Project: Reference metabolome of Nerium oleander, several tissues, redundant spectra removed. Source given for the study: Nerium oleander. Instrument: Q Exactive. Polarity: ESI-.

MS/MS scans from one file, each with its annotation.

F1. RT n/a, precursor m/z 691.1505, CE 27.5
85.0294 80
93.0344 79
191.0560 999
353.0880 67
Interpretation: Ion C31H31O18-, likely [M-H]- of C31H32O18; structure open.

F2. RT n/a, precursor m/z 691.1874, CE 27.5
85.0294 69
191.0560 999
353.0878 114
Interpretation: Ion C32H35O17-, likely [M-H]- of C32H36O17; structure open.

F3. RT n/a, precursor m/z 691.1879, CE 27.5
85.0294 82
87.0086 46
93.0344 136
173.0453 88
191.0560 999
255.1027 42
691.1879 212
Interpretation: Ion C32H35O17-, likely [M-H]- of C32H36O17; structure open.

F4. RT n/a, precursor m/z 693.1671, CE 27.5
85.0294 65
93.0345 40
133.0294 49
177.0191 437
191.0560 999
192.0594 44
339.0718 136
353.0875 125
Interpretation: Assigned ions: 353.0875 C16H17O9-, 339.0718 C15H15O9-, 191.0560 C7H11O6-, 177.0191 C9H5O4-. Ion C31H33O18-, likely [M-H]- of C31H34O18; structure open.

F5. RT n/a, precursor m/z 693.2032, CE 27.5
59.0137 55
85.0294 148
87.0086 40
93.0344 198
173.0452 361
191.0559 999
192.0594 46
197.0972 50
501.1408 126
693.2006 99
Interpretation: Ion formula probably C32H37O17-.

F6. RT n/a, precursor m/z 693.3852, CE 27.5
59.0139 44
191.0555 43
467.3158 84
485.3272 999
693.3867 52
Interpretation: Peaks explained: 485.3272 C30H45O5-, 467.3158 C30H43O4-, 191.0555 C7H11O6-, 59.0139 C2H3O2-. Composition C37H57O12-; not identified further. Class: Prenol lipids.
Possible structures for C36H56O10 [M+HCOO]- (probability): CC1=C2C3=CCC4C5(C)CC(O)C(O)C(C)(CO)C5CCC4(C)C3(C)CCC2(C(=O)OC2OC(CO)C(O)C(O)C2O)CCC1C: 7%; CC1CCC2(C(=O)OC3OC(CO)C(O)C(O)C3O)CCC3(C)C(=CCC4C5(C)CC(O)C(=O)C(C)(C)C5CCC43C)C2C1(C)O: 3%; not listed: 90%

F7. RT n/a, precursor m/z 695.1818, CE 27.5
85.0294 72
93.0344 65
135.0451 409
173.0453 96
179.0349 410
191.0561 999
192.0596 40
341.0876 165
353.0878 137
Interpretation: Ion C31H35O18-, likely [M-H]- of C31H36O18; structure open.

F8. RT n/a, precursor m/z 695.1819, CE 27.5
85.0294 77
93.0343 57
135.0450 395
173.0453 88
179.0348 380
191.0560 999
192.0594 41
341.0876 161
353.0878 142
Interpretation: Ion C31H35O18-, likely [M-H]- of C31H36O18; structure open.

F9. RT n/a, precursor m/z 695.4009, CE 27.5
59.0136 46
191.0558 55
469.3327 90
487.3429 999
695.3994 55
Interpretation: Fragment formulas: 487.3429 C30H47O5-, 469.3327 C30H45O4-. Level 3: related to the [M+HCOO]- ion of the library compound, CC1(C)CCC2(C(=O)OC3OC(CO)C(O)C(O)C3O)CCC3(C)C(=CCC4C5(C)CC(O)C(O)C(C)(C)C5C(O)CC43C)C2C1O, with -O (-15.9949 Da). Ion C37H59O12-, neutral C36H58O10. Most simply one oxygen fewer (a deoxy form), position undetermined. The link is tentative.

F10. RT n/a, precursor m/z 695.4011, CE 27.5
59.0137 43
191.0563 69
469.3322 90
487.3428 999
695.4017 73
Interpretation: Fragment formulas: 487.3428 C30H47O5-, 469.3322 C30H45O4-, 191.0563 C7H11O6-, 59.0137 C2H3O2-. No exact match. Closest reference: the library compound, CC1(C)CCC2(C(=O)OC3OC(CO)C(O)C(O)C3O)CCC3(C)C(=CCC4C5(C)CC(O)C(O)C(C)(C)C5C(O)CC43C)C2C1O ([M+HCOO]- 711.3961), shifted by -15.9949 (-O). Formula C36H58O10, [M+HCOO]-. Most simply one oxygen fewer (a deoxy form), position undetermined. The formula is firmer than the structure.

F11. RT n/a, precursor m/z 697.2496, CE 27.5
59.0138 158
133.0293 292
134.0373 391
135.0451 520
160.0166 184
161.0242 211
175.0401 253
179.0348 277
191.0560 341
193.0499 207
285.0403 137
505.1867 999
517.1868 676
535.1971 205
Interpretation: Fragment formulas: 517.1868 C30H29O8-, 505.1867 C29H29O8-. Ion C36H41O14-, likely [M-H]- of C36H42O14; structure open.
Possible structures for C36H42O14 [M-H]- (probability): COc1cc(C=CC(=O)OCCCc2cc(OC)c3c(c2)C(COC2OC(CO)C(O)C(O)C2O)C(c2ccc(O)c(OC)c2)O3)ccc1O (in silico): 13%; not listed: 87%

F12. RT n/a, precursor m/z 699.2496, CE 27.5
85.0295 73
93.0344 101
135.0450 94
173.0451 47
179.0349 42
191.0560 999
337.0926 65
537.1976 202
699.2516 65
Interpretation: Ion formula probably C32H43O17-.

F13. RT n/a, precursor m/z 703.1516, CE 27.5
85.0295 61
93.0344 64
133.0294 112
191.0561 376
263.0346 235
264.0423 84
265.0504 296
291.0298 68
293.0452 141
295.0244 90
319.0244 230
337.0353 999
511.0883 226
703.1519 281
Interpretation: Main product ions: 511.0883 C25H19O12-, 293.0452 C17H9O5-, 265.0504 C16H9O4-, 191.0561 C7H11O6-. Ion C32H31O18-, likely [M-H]- of C32H32O18; structure open.

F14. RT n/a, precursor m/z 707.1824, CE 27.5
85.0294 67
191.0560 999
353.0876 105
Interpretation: Fragment formulas: 353.0876 C16H17O9-, 191.0560 C7H11O6-, 85.0294 C4H5O2-. Composition C32H35O18-; not identified further.
Possible structures for C16H18O9 [2M-H]- (probability): Chlorogenic Acid, O=C(C=Cc1ccc(O)c(O)c1)OC1CC(O)(C(=O)O)CC(O)C1O: 30%; not listed: 70%

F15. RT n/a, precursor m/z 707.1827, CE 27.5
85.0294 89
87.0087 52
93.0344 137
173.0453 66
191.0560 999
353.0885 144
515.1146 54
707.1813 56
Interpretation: Composition C32H35O18-; not identified further.
Possible structures for C16H18O9 [2M-H]- (probability): Chlorogenic Acid, O=C(C=Cc1ccc(O)c(O)c1)OC1CC(O)(C(=O)O)CC(O)C1O: 30%; not listed: 70%

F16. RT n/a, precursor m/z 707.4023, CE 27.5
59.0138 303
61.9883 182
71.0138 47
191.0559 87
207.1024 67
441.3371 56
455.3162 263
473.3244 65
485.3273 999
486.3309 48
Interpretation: Composition C38H59O12-; not identified further.

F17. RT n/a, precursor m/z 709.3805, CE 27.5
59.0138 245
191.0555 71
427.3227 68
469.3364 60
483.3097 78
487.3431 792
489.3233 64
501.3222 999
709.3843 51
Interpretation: Ion C37H57O13-, likely [M+HCOO]- of C36H56O11; structure open.
Possible structures for C36H56O11 [M+HCOO]- (probability): CC1CCC2(C(=O)OC3OC(CO)C(O)C(O)C3O)CCC3(C)C(=CCC4C5(C)CC(O)C(O)C(C)(C=O)C5CCC43C)C2C1(C)O: 28%; CC1(C)CCC2(C(=O)OC3OC(CO)C(O)C(O)C3O)CCC3(C)C(=CCC4C5(C)CCC(O)C(C=O)(CO)C5CCC43C)C2C1O: 6%; Ilexsaponin A1, CC1CCC2(C(=O)OC3OC(CO)C(O)C(O)C3O)CCC3(C)C(=CCC4C5(C)CCC(O)C(C)(C(=O)O)C5CCC43C)C2C1(C)O: 5%; CC1(C)CCC2(C(=O)OC3OC(CO)C(O)C(O)C3O)CCC3(C)C(=CCC4C5(C)CC(O)C(O)C(C)(C=O)C5CCC43C)C2C1O: 5%; CC1=C(CO)C2C3=CCC4C5(C)CC(O)C(O)C(C)(CO)C5CCC4(C)C3(C)CCC2(C(=O)OC2OC(CO)C(O)C(O)C2O)CC1: 3%; not listed: 53%

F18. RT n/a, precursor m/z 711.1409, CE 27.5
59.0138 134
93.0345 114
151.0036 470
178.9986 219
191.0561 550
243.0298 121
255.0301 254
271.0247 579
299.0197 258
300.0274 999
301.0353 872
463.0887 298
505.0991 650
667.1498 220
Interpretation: Main product ions: 505.0991 C23H21O13-, 463.0887 C21H19O12-, 301.0353 C15H9O7-, 191.0561 C7H11O6-. Ion C30H31O20-, likely [M-H]- of C30H32O20; structure open. Class: Flavonoids.
Possible structures for C30H32O20 [M-H]- (probability): O=C(O)CC(=O)OCC1OC(Oc2c(-c3ccc(OC4OC(CO)C(O)C(O)C4O)c(O)c3)oc3cc(O)cc(O)c3c2=O)C(O)C(O)C1O: 12%; O=C(O)CC(=O)OCC1OC(Oc2cc(-c3oc4cc(O)cc(O)c4c(=O)c3OC3OC(CO)C(O)C(O)C3O)ccc2O)C(O)C(O)C1O (in silico): 6%; not listed: 82%

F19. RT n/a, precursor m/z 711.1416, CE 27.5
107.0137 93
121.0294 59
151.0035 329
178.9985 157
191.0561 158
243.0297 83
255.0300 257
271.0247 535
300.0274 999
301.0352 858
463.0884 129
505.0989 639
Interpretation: Ion C30H31O20-, likely [M-H]- of C30H32O20; structure open. Class: Flavonoids.
Possible structures for C30H32O20 [M-H]- (probability): O=C(O)CC(=O)OCC1OC(Oc2c(-c3ccc(OC4OC(CO)C(O)C(O)C4O)c(O)c3)oc3cc(O)cc(O)c3c2=O)C(O)C(O)C1O: 12%; O=C(O)CC(=O)OCC1OC(Oc2cc(-c3oc4cc(O)cc(O)c4c(=O)c3OC3OC(CO)C(O)C(O)C3O)ccc2O)C(O)C(O)C1O (in silico): 6%; not listed: 82%

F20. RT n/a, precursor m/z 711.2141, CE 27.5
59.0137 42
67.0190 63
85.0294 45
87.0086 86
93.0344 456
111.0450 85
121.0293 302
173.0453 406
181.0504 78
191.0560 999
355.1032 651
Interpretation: Fragment formulas: 355.1032 C16H19O9-, 191.0560 C7H11O6-, 93.0344 C6H5O-. Composition C32H39O18-; not identified further.

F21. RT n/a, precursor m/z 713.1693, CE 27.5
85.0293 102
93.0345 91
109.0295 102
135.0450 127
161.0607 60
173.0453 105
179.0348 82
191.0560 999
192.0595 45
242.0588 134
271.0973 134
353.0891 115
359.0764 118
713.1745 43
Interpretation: Ion C34H33O17-, likely [M-H]- of C34H34O17; structure open.

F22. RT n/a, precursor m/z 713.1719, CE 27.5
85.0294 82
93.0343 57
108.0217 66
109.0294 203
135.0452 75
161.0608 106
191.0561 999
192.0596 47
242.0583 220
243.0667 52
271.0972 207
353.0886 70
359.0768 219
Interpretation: Assigned ions: 359.0768 C18H15O8-, 271.0972 C16H15O4-, 191.0561 C7H11O6-, 161.0608 C10H9O2-, 109.0294 C6H5O2-, 85.0294 C4H5O2-. Ion C34H33O17-, likely [M-H]- of C34H34O17; structure open.

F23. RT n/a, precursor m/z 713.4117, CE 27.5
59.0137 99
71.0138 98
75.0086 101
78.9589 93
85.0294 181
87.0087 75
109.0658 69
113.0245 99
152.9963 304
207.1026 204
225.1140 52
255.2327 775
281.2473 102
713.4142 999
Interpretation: Ion C37H61O13-, likely [M-H]- of C37H62O13; structure open.

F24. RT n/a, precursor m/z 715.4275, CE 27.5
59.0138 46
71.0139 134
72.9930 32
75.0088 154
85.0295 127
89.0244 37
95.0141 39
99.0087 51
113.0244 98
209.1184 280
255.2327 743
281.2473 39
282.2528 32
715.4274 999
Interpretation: Ion C37H63O13-, likely [M-H]- of C37H64O13; structure open.

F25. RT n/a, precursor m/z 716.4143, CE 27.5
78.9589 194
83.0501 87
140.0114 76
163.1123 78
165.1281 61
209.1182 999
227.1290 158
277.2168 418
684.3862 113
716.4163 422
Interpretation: Ion C36H63NO11P-, likely [M-H]- of C36H64NO11P; structure open.

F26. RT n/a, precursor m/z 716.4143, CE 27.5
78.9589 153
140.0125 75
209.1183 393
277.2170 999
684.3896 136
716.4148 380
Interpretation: Fragments: 684.3896 C35H59NO10P-, 277.2170 C18H29O2-, 209.1183 C12H17O3-, 78.9589 O3P-. Ion C36H63NO11P-, likely [M-H]- of C36H64NO11P; structure open.

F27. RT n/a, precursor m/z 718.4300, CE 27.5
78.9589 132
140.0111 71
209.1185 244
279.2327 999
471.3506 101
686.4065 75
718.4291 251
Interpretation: Ion C36H65NO11P-, likely [M-H]- of C36H66NO11P; structure open. Class: Glycerophospholipids.
Possible structures for C36H66NO11P [M-H]- (probability): CCCCCCCCC=CCCCCCCCC(=O)OCC(COP(=O)(O)OCCN)OC(=O)CCCCCCCC(O)C=CC(=O)OC (in silico): 15%; not listed: 85%

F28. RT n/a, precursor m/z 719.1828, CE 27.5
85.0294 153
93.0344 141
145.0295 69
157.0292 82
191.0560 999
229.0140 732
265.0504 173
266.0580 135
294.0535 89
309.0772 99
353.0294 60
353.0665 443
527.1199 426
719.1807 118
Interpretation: Assigned ions: 527.1199 C26H23O12-, 353.0665 C19H13O7-, 265.0504 C16H9O4-, 191.0560 C7H11O6-, 93.0344 C6H5O-, 85.0294 C4H5O2-. Composition C33H35O18-; not identified further.

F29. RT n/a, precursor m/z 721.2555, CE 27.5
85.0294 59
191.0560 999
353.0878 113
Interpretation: Assigned ions: 353.0878 C16H17O9-, 191.0560 C7H11O6-, 85.0294 C4H5O2-. Precursor ion composition C31H45O19-; no structure assigned.

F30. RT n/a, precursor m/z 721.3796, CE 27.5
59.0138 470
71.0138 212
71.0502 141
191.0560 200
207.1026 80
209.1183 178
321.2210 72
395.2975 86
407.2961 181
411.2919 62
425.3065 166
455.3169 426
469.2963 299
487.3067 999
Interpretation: Peaks explained: 487.3067 C29H43O6-, 469.2963 C29H41O5-, 455.3169 C29H43O4-, 191.0560 C7H11O6-, 71.0138 C3H3O2-, 59.0138 C2H3O2-. Composition C38H57O13-; not identified further.

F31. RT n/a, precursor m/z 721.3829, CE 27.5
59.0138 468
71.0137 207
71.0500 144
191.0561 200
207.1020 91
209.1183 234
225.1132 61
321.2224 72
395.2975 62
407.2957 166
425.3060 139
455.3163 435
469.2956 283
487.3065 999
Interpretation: Composition C38H57O13-; not identified further.

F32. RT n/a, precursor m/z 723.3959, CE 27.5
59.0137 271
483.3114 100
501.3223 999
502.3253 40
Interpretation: Fragment formulas: 501.3223 C30H45O6-, 59.0137 C2H3O2-. Ion C38H59O13-, likely [M+CH3COO]- of C36H56O11; structure open.

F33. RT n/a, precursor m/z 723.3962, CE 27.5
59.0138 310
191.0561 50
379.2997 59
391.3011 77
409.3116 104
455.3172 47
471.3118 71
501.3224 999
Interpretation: Main product ions: 501.3224 C30H45O6-, 59.0138 C2H3O2-. Ion C38H59O13-, likely [M+CH3COO]- of C36H56O11; structure open.
